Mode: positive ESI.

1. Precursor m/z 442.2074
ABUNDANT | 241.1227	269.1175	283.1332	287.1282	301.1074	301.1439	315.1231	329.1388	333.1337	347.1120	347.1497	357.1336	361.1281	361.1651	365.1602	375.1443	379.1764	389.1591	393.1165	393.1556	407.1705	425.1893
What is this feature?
Likely formula C21H28O9 ([M+NH4]+, ion C21H32NO9+). It comes off at 6.2 min.

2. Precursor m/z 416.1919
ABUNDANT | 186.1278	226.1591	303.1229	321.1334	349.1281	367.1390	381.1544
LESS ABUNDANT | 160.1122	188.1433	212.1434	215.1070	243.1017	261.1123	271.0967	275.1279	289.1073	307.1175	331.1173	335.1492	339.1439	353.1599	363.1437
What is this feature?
Composition C19H30NO9+; not identified further. It comes off at 6.2 min.

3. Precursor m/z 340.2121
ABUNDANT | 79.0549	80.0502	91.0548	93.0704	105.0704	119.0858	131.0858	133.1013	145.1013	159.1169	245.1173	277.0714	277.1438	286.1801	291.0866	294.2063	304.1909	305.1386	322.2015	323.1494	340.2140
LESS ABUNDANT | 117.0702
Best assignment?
Composition C18H30NO5+; not identified further. It comes off at 6.2 min.

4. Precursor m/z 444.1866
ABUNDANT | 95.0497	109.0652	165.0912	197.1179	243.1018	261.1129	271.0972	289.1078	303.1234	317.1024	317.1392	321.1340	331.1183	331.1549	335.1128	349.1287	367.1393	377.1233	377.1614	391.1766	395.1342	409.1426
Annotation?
Likely formula C20H26O10 ([M+NH4]+, ion C20H30NO10+). It comes off at 6.2 min.

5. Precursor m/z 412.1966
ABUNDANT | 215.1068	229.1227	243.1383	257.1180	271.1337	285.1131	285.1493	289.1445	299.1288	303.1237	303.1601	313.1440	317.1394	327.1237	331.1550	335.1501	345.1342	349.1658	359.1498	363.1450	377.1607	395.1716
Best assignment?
Likely formula C20H26O8 ([M+NH4]+, ion C20H30NO8+). It comes off at 6.2 min.

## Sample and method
Source given for the study: environmental samples
Acquired on: Q Exactive
Study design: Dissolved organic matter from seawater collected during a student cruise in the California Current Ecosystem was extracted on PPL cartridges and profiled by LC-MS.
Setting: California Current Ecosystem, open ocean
Material: seawater dissolved organic matter
Extract: solid-phase extraction, PPL cartridge
Project: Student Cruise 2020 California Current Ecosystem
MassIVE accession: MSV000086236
